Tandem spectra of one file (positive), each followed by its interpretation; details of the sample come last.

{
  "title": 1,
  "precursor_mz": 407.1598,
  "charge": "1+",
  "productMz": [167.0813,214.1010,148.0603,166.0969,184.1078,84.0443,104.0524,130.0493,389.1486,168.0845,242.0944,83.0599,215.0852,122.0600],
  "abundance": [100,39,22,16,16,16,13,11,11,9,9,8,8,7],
  "ion": ["C8H11N2O2+","C9H16N3OS+","C5H10NO4+","C8H12N3O+","C8H14N3O2+","C4H6NO+","C4H10NS+","C5H8NO3+","C15H25N4O6S+","","C10H16N3O2S+","C4H7N2+","","C7H8NO+"]
}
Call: C15H27N4O7S+; most likely C15H26N4O7S as [M+H]+. No structure assigned. (p = 0.99). tR 23 s.
Chance of each structure for C15H26N4O7S [M+H]+: 47% Gln-Met-Glu, CSCCC(NC(=O)C(N)CCC(N)=O)C(=O)NC(CCC(=O)O)C(=O)O | 53% other

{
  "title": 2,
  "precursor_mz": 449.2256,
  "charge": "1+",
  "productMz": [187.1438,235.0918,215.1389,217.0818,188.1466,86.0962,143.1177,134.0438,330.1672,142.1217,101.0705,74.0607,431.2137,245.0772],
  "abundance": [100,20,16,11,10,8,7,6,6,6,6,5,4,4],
  "ion": ["C9H19N2O2+","C8H15N2O6+","C10H19N2O3+","C8H13N2O5+","","C5H12N+","C7H15N2O+","C4H8NO4+","","C8H16NO+","C4H9N2O+","C3H8NO+","C18H31N4O8+",""]
}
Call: C18H33N4O9+; most likely C18H32N4O9 as [M+H]+. No structure assigned. Class: Polypeptides. (p = 0.99). tR 39 s.
Chance of each structure for C18H32N4O9 [M+H]+: 11% CC(C)CC(NC(=O)C(N)C(C)O)C(=O)NC(C(=O)NC(CC(=O)O)C(=O)O)C(C)O (in silico) | 7% CCC(C)C(NC(=O)C(N)C(C)O)C(=O)NC(C(=O)NC(CC(=O)O)C(=O)O)C(C)O (in silico) | 82% other

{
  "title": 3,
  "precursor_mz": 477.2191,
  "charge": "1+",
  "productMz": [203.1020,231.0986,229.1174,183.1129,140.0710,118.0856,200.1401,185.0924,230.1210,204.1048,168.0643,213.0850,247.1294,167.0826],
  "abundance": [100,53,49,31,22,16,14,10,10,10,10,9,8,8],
  "ion": ["C8H15N2O4+","C9H15N2O5+","C10H17N2O4+","C9H15N2O2+","C7H10NO2+","C5H12NO2+","","C8H13N2O3+","","","C8H10NO3+","C9H13N2O4+","C10H19N2O5+",""]
}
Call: C19H33N4O10+; most likely C19H32N4O10 as [M+H]+. No structure assigned. Class: Polypeptides. (p = 0.98). tR 43 s.
Chance of each structure for C19H32N4O10 [M+H]+: 14% CC(C)C(NC(=O)C(CCC(=O)O)NC(=O)C(CCC(=O)O)NC(=O)C(N)C(C)O)C(=O)O (in silico) | 86% other

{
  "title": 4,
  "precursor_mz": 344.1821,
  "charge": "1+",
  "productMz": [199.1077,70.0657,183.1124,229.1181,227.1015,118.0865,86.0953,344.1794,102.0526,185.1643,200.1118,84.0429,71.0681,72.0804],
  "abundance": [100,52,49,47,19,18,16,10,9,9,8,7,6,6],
  "ion": ["C9H15N2O3+","C4H8N+","C9H15N2O2+","C10H17N2O4+","C10H15N2O4+","C5H12NO2+","C5H12N+","C15H26N3O6+ (precursor)","","C10H21N2O+","","C4H6NO+","","C4H10N+"]
}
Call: C15H26N3O6+; most likely C15H25N3O6 as [M+H]+. No structure assigned. (p = 0.99). tR 47 s.
Chance of each structure for C15H25N3O6 [M+H]+: 20% Pro-Glu-Val, CC(C)C(NC(=O)C(CCC(=O)O)NC(=O)C1CCCN1)C(=O)O | 80% other

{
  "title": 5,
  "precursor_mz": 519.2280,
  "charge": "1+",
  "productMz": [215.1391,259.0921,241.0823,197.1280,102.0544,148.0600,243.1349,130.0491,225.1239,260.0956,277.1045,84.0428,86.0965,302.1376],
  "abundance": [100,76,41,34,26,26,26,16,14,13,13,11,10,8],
  "ion": ["C10H19N2O3+","C10H15N2O6+","C10H13N2O5+","C10H17N2O2+","C4H8NO2+","C5H10NO4+","C11H19N2O4+","C5H8NO3+","C11H17N2O3+","","","","C5H12N+",""]
}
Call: C21H35N4O11+; most likely C21H34N4O11 as [M+H]+. No structure assigned. Class: Polypeptides. (p = 0.99). tR 51 s.
Chance of each structure for C21H34N4O11 [M+H]+: 15% CC(C)CC(NC(=O)C(N)CCC(=O)O)C(=O)NC(CCC(=O)O)C(=O)NC(CCC(=O)O)C(=O)O (in silico) | 85% other

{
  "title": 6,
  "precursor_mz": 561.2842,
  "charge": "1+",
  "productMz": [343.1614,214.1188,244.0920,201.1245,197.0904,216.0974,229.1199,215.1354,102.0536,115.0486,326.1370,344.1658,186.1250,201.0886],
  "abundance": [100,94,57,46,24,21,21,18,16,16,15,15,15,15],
  "ion": ["","C9H16N3O3+","C9H14N3O5+","C12H15N3+•","","C8H14N3O4+","","","","","C16H22O7+•","","","C9H9N6+"]
}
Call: C23H41N6O10+; most likely C23H40N6O10 as [M+H]+. No structure assigned. Class: Carboxylic acids and derivatives. (p = 0.96). tR 74 s.
Chance of each structure for C23H40N6O10 [M+H]+: 15% CCC(C)C(NC(=O)C(CCC(=O)O)NC(=O)C(CC(N)=O)NC(=O)C(N)C(C)C)C(=O)NC(CO)C(=O)O (in silico) | 85% other

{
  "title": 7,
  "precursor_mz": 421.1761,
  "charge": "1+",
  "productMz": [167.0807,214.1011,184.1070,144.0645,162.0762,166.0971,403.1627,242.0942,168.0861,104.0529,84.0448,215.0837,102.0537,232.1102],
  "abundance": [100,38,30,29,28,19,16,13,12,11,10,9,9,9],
  "ion": ["C8H11N2O2+","C9H16N3OS+","C8H14N3O2+","C6H10NO3+","C6H12NO4+","C8H12N3O+","C16H27N4O6S+","C10H16N3O2S+","","C4H10NS+","C4H6NO+","C9H15N2O2S+","","C9H18N3O2S+"]
}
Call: C16H29N4O7S+; most likely C16H28N4O7S as [M+H]+. No structure assigned. (p = 1.00). tR 80 s.
Chance of each structure for C16H28N4O7S [M+H]+: 19% COC(=O)C(CCC(=O)O)NC(=O)C(CCSC)NC(=O)C(N)CCC(N)=O (in silico) | 81% other

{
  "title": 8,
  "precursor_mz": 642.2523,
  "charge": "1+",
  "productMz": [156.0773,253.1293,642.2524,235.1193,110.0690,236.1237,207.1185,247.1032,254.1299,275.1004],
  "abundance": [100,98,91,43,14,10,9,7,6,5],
  "ion": ["C6H10N3O2+","","C29H36N7O10+ (precursor)","C11H15N4O2+","","","","C8H15N4O5+","",""]
}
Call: The ion is C29H36N7O10+. Class: Polypeptides. (p = 0.99). tR 90 s.

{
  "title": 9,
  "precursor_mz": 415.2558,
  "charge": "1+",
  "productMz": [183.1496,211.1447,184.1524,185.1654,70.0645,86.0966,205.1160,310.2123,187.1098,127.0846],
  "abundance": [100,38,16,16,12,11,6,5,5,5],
  "ion": ["C10H19N2O+","C11H19N2O2+","","C10H21N2O+","C4H8N+","C5H12N+","","C16H28N3O3+","",""]
}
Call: C19H35N4O6+; most likely C19H34N4O6 as [M+H]+. No structure assigned. Class: Polypeptides. (p = 0.97). tR 110 s.
Chance of each structure for C19H34N4O6 [M+H]+: 12% CCC(C)C(NC(=O)C1CCCN1)C(=O)NC(C(=O)NC(CO)C(=O)O)C(C)C (in silico) | 5% CC(C)CC(NC(=O)C1CCCN1)C(=O)NC(C(=O)NC(CO)C(=O)O)C(C)C (in silico) | 83% other

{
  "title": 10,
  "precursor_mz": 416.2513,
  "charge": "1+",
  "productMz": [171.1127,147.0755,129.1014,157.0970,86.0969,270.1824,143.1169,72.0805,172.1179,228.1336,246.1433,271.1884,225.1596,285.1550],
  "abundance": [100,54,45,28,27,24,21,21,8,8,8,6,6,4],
  "ion": ["C8H15N2O2+","C5H11N2O3+","C6H13N2O+","C7H13N2O2+","C5H12N+","","C7H15N2O+","C4H10N+","","C10H18N3O3+","C10H20N3O4+","","C12H21N2O2+","C12H21N4O4+"]
}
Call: C18H34N5O6+; most likely C18H33N5O6 as [M+H]+. No structure assigned. Class: Polypeptides. (p = 1.00). tR 123 s.
Chance of each structure for C18H33N5O6 [M+H]+: 19% CCC(C)C(N)C(=O)NCC(=O)NC(C(=O)NC(C)C(=O)NCC(=O)O)C(C)C | 16% CC(C)CC(N)C(=O)NCC(=O)NC(C(=O)NC(C)C(=O)NCC(=O)O)C(C)C (in silico) | 65% other

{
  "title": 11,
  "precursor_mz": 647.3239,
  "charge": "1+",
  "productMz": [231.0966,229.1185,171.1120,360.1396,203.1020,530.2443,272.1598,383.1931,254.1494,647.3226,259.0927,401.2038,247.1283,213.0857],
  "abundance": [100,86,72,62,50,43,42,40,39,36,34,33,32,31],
  "ion": ["","","C8H15N2O2+","C14H22N3O8+","","C22H36N5O10+","C12H22N3O4+","","C12H20N3O3+","C27H47N6O12+ (precursor)","","","","C9H13N2O4+"]
}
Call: C27H47N6O12+; most likely C27H46N6O12 as [M+H]+. No structure assigned. Class: Carboxylic acids and derivatives. (p = 0.98). tR 136 s.

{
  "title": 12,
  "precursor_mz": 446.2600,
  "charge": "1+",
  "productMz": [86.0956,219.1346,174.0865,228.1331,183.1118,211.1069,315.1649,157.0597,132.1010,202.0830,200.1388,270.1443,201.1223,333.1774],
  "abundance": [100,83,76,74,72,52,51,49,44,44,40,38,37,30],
  "ion": ["C5H12N+","C9H19N2O4+","C6H12N3O3+","C10H18N3O3+","C9H15N2O2+","C10H15N2O3+","C13H23N4O5+","C6H9N2O3+","C6H14NO2+","","C9H18N3O2+","C12H20N3O4+","C9H17N2O3+",""]
}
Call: C19H36N5O7+; most likely C19H35N5O7 as [M+H]+. No structure assigned. (p = 0.96). tR 153 s.

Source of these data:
Species: Mus musculus
Mass spectrometer: impact
Method: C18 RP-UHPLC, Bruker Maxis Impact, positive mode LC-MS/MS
